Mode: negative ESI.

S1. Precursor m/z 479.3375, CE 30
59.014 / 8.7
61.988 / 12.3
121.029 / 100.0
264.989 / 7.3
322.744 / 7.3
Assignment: Composition C28H47O6-; not identified further. (p = 0.97). Retention 5.4 min.

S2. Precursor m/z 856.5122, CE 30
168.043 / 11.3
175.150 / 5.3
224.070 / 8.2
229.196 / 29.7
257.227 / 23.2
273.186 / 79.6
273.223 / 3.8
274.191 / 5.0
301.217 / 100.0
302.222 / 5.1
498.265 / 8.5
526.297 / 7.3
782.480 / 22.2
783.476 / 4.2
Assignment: PC 18:5_20:5, C46H72NO8P, [M+CH3COO]-; phosphatidylcholine by its class-specific fragments. Retention 5.5 min.

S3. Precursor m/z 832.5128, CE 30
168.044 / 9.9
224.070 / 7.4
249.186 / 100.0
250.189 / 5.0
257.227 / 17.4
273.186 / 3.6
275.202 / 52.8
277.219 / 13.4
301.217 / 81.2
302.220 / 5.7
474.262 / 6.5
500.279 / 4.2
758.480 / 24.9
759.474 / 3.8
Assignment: Lipid: PC 36:8 (C44H72NO8P, [M+CH3COO]-). Retention 5.7 min.

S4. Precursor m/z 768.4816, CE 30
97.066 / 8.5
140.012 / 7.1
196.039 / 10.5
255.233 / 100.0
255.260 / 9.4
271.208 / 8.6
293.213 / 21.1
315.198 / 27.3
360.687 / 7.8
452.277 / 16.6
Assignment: Ion C41H71NO10P-, likely [M-H]- of C41H72NO10P; structure open. (p = 0.97). Retention 5.7 min.
Possible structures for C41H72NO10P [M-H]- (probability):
- 0.19 CCCCCCCCCCCCCCCC(=O)OCC(COP(=O)(O)OCCN)OC(=O)CCCC=CCC1C=CC(=O)C1C=CC(O)CCCCC
- 0.81 something else

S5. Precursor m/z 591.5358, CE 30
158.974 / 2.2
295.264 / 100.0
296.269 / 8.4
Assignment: Composition C38H71O4-; not identified further. (p = 0.93). Retention 5.8 min.

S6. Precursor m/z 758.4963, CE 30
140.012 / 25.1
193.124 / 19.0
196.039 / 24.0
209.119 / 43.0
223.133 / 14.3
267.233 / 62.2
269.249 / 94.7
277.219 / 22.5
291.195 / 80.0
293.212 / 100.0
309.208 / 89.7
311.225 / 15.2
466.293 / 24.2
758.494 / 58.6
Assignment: Ion formula probably C40H73NO10P-. (p = 0.88). Retention 5.8 min.

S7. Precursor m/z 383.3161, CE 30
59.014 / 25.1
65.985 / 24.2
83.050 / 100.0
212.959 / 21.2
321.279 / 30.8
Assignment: Composition C23H43O4-; not identified further. Likely class: Fatty Acyls. (p = 0.98). Retention 6.1 min.

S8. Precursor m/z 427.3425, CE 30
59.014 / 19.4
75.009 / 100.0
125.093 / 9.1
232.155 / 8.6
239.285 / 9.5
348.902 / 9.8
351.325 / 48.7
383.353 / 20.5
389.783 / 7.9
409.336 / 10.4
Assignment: Composition C25H47O5-; not identified further. Another ion of the same compound would help confirm this. (p = 0.91). Retention 6.2 min.

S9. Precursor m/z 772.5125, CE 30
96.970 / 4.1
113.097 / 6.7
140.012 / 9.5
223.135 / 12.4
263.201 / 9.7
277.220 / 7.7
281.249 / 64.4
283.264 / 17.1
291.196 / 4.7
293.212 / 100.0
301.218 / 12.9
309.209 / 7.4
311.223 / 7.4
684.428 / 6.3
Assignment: Tentative: PE 36:3;O2 (C41H76NO10P, [M-H]-). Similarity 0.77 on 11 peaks. Retention 6.3 min.

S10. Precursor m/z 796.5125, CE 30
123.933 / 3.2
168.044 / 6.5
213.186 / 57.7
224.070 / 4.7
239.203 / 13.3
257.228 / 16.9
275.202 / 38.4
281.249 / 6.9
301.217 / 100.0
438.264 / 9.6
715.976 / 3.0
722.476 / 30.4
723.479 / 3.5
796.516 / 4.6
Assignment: Head-group and chain ions give phosphatidylcholine: PC 13:0_20:5, C41H72NO8P, [M+CH3COO]-. Chain lengths come from the fragments; sn-positions and double-bond positions are open. Retention 6.4 min.

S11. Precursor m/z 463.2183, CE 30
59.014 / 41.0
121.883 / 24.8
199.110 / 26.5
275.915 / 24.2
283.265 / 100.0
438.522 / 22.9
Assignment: Composition C21H35O11-; not identified further. Another ion of the same compound would help confirm this. (p = 0.94). Retention 6.5 min.

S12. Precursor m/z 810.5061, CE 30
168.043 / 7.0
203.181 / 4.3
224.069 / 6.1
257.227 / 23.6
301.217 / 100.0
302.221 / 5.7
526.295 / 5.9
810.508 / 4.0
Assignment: Ion C47H73NO8P-, likely [M-H]- of C47H74NO8P; structure open. Likely class: Glycerophospholipids. (p = 0.97). Retention 6.6 min.
Possible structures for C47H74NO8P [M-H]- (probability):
- 0.30 CCC=CCC=CCC=CCC=CCC=CCCCC(=O)OCC(COP(=O)(O)OCCN(C)C)OC(=O)CCCC=CCC=CCC=CCC=CCC=CCC
- 0.70 something else

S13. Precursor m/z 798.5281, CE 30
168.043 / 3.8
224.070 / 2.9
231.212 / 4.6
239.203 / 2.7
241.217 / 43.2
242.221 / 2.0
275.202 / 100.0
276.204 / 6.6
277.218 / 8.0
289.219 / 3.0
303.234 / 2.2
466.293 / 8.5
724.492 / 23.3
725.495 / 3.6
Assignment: Head-group and chain ions give phosphatidylcholine: PC 15:0_18:4, C41H74NO8P, [M+CH3COO]-. Chain lengths come from the fragments; sn-positions and double-bond positions are open. Retention 7.4 min.

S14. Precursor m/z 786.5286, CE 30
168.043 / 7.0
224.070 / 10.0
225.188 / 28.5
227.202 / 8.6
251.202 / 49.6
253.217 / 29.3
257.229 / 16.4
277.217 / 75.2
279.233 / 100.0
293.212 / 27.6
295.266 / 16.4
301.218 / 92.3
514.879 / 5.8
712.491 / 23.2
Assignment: Ion C42H77NO10P-, likely [M+CH3COO]- of C40H74NO8P; structure open. Likely class: Glycerophospholipids. (p = 0.94). Retention 7.4 min.

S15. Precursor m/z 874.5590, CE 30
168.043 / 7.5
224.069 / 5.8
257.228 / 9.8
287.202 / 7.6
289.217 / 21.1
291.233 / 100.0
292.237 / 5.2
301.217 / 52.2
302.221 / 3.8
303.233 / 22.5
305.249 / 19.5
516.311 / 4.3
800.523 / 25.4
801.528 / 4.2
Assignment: Lipid: PC 39:8 (C47H78NO8P, [M+CH3COO]-). Retention 7.6 min.

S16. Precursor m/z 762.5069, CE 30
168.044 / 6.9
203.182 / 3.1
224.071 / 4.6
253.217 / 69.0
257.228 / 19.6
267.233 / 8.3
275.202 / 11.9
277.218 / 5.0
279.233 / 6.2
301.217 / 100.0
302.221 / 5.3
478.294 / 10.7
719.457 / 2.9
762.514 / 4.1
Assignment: Ion C43H73NO8P-, likely [M-H]- of C43H74NO8P; structure open. Likely class: Glycerophospholipids. (p = 0.98). Retention 7.7 min.
Possible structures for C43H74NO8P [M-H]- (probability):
- 0.30 CCC=CCC=CCC=CCC=CCC=CCCCC(=O)OC(COC(=O)CCCCCCCC=CCCCCCC)COP(=O)(O)OCCN(C)C
- 0.18 CCC=CCC=CCC=CCC=CCC=CCCCC(=O)OCC(COP(=O)(O)OCCN(C)C)OC(=O)CCCCCCCC=CCCCCCC
- 0.52 something else

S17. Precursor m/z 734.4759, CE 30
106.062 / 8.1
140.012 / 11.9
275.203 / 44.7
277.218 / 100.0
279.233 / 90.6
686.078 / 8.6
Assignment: Lipid: PE 36:6 (C41H70NO8P, [M-H]-). Retention 7.8 min.

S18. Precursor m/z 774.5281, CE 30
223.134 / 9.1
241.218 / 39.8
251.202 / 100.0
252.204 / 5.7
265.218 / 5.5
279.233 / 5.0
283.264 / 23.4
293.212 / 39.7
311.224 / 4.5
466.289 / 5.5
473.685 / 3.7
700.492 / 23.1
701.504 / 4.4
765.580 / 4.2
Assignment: Level 3: PC 15:0_16:2 | C39H74NO8P | [M+CH3COO]-. Retention 7.8 min.

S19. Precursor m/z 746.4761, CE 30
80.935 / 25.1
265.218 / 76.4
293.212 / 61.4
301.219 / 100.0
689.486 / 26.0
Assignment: Ion C42H69NO8P-, likely [M-H]- of C42H70NO8P; structure open. (p = 0.99). Retention 8.0 min.

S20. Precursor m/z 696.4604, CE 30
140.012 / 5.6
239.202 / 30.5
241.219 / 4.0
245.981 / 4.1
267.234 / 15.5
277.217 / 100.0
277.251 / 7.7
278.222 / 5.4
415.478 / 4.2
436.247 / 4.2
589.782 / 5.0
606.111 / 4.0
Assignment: Head-group and chain ions give phosphatidylethanolamine: PE 15:1_18:3, C38H68NO8P, [M-H]-. Double-bond positions are not determined. Retention 8.0 min.

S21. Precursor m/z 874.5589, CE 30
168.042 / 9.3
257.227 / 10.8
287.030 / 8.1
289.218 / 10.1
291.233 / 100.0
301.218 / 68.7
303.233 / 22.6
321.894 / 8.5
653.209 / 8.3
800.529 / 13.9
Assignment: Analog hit: PC 38:7 | [M+CH3COO]- | delta +12.0000 | +C. 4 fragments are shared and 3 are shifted. So [M+CH3COO]- of C47H78NO8P. Treat the relationship as a lead only. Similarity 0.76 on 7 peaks. Retention 8.1 min.

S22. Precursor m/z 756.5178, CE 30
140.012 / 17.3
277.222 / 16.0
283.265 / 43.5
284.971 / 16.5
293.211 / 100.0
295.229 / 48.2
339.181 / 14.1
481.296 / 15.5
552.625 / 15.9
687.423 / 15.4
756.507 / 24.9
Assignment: Lipid PE 36:3;O (C41H76NO9P, [M-H]-); chains and positions are not fixed. (p = 0.94). Retention 8.1 min.

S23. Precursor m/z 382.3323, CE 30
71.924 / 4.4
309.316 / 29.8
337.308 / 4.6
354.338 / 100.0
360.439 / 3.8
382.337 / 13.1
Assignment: Ion C23H44NO3-, likely [M-H]- of C23H45NO3; structure open. (p = 0.74). Retention 8.3 min.

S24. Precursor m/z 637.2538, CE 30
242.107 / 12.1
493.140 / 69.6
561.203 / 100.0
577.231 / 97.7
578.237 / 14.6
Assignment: The ion is best explained as C27H35F2N8O8-. Retention 8.4 min.

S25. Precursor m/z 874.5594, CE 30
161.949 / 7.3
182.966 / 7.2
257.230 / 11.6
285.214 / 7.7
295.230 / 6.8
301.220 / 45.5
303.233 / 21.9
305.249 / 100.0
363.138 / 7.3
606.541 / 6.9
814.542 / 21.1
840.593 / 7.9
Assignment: phosphatidylcholine; PC 20:4_20:4; C48H80NO8P; [M+HCOO]-. Retention 8.5 min.

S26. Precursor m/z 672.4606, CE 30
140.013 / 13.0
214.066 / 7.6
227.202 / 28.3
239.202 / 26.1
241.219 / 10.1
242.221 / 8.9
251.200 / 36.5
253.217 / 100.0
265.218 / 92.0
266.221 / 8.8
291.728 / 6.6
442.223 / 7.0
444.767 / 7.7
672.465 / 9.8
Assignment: Lipid: PE 31:2 (C36H68NO8P, [M-H]-). Retention 8.6 min.

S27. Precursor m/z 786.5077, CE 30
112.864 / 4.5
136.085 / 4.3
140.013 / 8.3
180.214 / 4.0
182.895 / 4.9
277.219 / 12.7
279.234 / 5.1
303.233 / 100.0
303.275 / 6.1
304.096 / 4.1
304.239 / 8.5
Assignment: phosphatidylethanolamine; PE 20:4_20:4; C45H74NO8P; [M-H]-. Retention 8.6 min.

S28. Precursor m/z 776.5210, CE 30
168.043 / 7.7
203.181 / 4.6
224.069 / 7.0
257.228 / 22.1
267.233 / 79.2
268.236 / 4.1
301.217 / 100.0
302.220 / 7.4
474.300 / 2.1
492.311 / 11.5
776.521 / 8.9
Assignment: Ion C44H75NO8P-, likely [M-H]- of C44H76NO8P; structure open. Likely class: Glycerophospholipids. (p = 0.99). Retention 8.8 min.
Possible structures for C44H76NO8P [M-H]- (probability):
- 0.13 CCC=CCC=CCC=CCC=CCC=CCCCC(=O)OC(COC(=O)CCCCCCCC=CCCCCCCC)COP(=O)(O)OCCN(C)C (in silico)
- 0.03 CCC=CCC=CCC=CCC=CCC=CCCCC(=O)OCC(COP(=O)(O)OCCN(C)C)OC(=O)CCCCCCCC=CCCCCCCC (in silico)
- 0.84 something else

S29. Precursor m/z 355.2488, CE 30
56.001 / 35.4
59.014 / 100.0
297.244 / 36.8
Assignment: Composition C20H35O5-; not identified further. (p = 0.94). Retention 8.8 min.

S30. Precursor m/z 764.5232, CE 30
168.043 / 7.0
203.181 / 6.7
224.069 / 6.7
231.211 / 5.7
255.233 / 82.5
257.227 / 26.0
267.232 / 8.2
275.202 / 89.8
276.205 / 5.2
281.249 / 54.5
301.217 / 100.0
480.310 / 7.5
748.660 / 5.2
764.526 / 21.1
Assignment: Composition C43H75NO8P-; not identified further. (p = 1.00). Retention 9.1 min.

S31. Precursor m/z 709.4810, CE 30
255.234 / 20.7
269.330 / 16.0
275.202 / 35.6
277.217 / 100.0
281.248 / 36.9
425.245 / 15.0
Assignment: Ion C40H70O8P-, likely [M-H]- of C40H71O8P; structure open. (p = 0.97). Retention 9.1 min.
Possible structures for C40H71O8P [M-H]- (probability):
- 0.30 CCC=CCC=CCC=CCCCCCCCC(=O)OC(COC(=O)CCCCCCCC=CCCCCCCCC)COP(=O)(O)OC
- 0.08 CCC=CCC=CCC=CCCCCCCCC(=O)OC(COC(=O)CCCCCCCC=CCCCCCCC)COP(=O)(O)OCC
- 0.62 something else

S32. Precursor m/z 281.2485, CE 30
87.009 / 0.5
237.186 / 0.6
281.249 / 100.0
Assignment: Composition C18H33O2-; not identified further. Another ion of the same compound would help confirm this. (p = 0.94). Retention 9.2 min.

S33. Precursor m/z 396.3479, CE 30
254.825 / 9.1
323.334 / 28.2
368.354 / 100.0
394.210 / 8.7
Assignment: Composition C24H46NO3-; not identified further. (p = 0.94). Retention 9.4 min.

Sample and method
Source: Caenorhabditis elegans
Instrument: Thermo Orbitrap ID-X Tribrid
Sample: material: whole worms (day 1 adults); genotype: wild type; method: negative mode lipidomics, C18; time: day 1 adult; medium: NGM plates with OP50, 51 mM NaCl; sample source: C.Elegans tissue
Project: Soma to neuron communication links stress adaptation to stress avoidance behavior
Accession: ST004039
